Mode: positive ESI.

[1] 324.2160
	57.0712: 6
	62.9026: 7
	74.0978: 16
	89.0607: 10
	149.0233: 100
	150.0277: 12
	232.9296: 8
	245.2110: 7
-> Ion C18H30NO4+, likely [M+NH4]+ of C18H26O4; structure open. Elutes at 29 s.
Fragment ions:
  149.0233 C8H5O3+
  57.0712 C4H9+

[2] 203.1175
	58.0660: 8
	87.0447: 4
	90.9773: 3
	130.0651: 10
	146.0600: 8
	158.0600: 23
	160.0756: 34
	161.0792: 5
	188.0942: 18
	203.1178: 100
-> Composition C12H15N2O+; not identified further. Class: Indoles and derivatives. Elutes at 45 s.
Fragment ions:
  203.1178 C12H15N2O+ precursor
  160.0756 C10H10NO+
  158.0600 C10H8NO+
  146.0600 C9H8NO+
  130.0651 C9H8N+
  58.0660 C3H8N+

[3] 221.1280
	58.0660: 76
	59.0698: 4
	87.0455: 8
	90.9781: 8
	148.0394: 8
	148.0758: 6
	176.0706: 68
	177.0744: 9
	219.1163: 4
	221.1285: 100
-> Ion C12H17N2O2+, likely [M+H]+ of C12H16N2O2; structure open. Class: Indoles and derivatives. Elutes at 53 s.
Structure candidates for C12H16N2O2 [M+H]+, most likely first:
  0.12 3-[2-(dimethylamino)ethyl]-1H-indole-5,7-diol, CN(C)CCc1c[nH]c2c(O)cc(O)cc12
  0.06 3-[2-(dimethylamino)ethyl]-1H-indole-4,7-diol, CN(C)CCc1c[nH]c2c(O)ccc(O)c12
  0.82 something else
Fragment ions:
  221.1285 C12H17N2O2+ precursor
  176.0706 C10H10NO2+
  148.0758 C9H10NO+
  148.0394 C8H6NO2+
  87.0455 C4H7O2+
  58.0660 C3H8N+

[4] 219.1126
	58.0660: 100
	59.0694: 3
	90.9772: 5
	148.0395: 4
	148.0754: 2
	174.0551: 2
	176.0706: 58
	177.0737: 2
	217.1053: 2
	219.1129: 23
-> Ion C12H15N2O2+, likely [M+H]+ of C12H14N2O2; structure open. Elutes at 67 s.
Fragment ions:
  219.1129 C12H15N2O2+ precursor
  176.0706 C10H10NO2+
  148.0395 C8H6NO2+
  58.0660 C3H8N+

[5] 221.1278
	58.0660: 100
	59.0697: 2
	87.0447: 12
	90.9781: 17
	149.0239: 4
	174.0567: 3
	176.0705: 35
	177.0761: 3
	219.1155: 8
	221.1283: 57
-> Ion C12H17N2O2+, likely [M+H]+ of C12H16N2O2; structure open. Class: Indoles and derivatives. Elutes at 89 s.
Structure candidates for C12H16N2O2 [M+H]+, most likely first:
  0.12 3-[2-(dimethylamino)ethyl]-1H-indole-5,7-diol, CN(C)CCc1c[nH]c2c(O)cc(O)cc12
  0.06 3-[2-(dimethylamino)ethyl]-1H-indole-4,7-diol, CN(C)CCc1c[nH]c2c(O)ccc(O)c12
  0.82 something else
Fragment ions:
  221.1283 C12H17N2O2+ precursor
  176.0705 C10H10NO2+
  87.0447 C4H7O2+
  58.0660 C3H8N+

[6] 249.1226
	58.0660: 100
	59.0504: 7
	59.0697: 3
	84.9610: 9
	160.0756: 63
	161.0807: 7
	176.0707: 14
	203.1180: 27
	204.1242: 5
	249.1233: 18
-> Ion C13H17N2O3+, likely [M+H]+ of C13H16N2O3; structure open. Elutes at 89 s.
Fragment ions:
  249.1233 C13H17N2O3+ precursor
  203.1180 C12H15N2O+
  176.0707 C10H10NO2+
  160.0756 C10H10NO+
  59.0504 C3H7O+
  58.0660 C3H8N+

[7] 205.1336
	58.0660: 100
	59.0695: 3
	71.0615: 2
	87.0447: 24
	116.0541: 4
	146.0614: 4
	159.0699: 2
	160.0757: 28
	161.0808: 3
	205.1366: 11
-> Ion C12H17N2O+, likely [M+H]+ of C12H16N2O; structure open. Class: Indoles and derivatives. Elutes at 119 s.
Fragment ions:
  205.1366 C12H17N2O+ precursor
  160.0757 C10H10NO+
  146.0614 C9H8NO+
  58.0660 C3H8N+

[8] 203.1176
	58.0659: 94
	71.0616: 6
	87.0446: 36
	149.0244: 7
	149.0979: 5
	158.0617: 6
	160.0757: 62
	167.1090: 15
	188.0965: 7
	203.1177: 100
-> Composition C12H15N2O+; not identified further. Elutes at 125 s.
Fragment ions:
  203.1177 C12H15N2O+ precursor
  160.0757 C10H10NO+
  158.0617 C10H8NO+
  149.0979 C10H13O+
  71.0616 C3H7N2+
  58.0659 C3H8N+

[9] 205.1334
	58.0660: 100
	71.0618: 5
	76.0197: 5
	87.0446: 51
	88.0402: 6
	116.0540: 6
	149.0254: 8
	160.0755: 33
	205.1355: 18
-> Ion C12H17N2O+, likely [M+H]+ of C12H16N2O; structure open. Class: Indoles and derivatives. Elutes at 140 s.
Fragment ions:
  205.1355 C12H17N2O+ precursor
  160.0755 C10H10NO+
  71.0618 C3H7N2+
  58.0660 C3H8N+

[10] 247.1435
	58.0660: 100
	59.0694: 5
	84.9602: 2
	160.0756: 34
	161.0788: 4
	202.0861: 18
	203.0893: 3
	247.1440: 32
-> Composition C14H19N2O2+; not identified further. Class: Indoles and derivatives. Elutes at 180 s.
Fragment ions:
  247.1440 C14H19N2O2+ precursor
  202.0861 C12H12NO2+
  160.0756 C10H10NO+
  58.0660 C3H8N+

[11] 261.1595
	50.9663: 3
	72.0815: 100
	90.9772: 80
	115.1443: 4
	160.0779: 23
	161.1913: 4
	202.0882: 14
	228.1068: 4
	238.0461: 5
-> Ion C15H21N2O2+, likely [M+H]+ of C15H20N2O2; structure open. Class: Indoles and derivatives. Elutes at 201 s.
Structure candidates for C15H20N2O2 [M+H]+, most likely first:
  0.31 4-AcO-MET, CCN(C)CCc1c[nH]c2cccc(OC(C)=O)c12
  0.69 something else
Fragment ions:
  202.0882 C12H12NO2+
  160.0779 C10H10NO+
  72.0815 C4H10N+

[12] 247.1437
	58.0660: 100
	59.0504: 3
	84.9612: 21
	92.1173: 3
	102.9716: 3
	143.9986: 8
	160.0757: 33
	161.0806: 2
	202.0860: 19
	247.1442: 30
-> Composition C14H19N2O2+; not identified further. Class: Indoles and derivatives. Elutes at 211 s.
Fragment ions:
  247.1442 C14H19N2O2+ precursor
  202.0860 C12H12NO2+
  160.0757 C10H10NO+
  58.0660 C3H8N+

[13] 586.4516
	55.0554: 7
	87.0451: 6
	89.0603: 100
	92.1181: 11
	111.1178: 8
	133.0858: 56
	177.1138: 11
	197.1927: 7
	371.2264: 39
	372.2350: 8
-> Ion C29H64NO10+, likely [M+NH4]+ of C29H60O10; structure open. Elutes at 702 s.
Structure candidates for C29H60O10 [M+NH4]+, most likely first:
  0.13 CCCCCCCCCCCOCCOCCOCCOCCOCCOCCOCCOCCOCCO
  0.87 something else
Fragment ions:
  371.2264 C16H35O9+
  177.1138 C8H17O4+
  133.0858 C6H13O3+
  111.1178 C8H15+
  89.0603 C4H9O2+
  87.0451 C4H7O2+
  55.0554 C4H7+

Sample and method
Organism listed for the study: Law enforcement seizures, Powder
Sample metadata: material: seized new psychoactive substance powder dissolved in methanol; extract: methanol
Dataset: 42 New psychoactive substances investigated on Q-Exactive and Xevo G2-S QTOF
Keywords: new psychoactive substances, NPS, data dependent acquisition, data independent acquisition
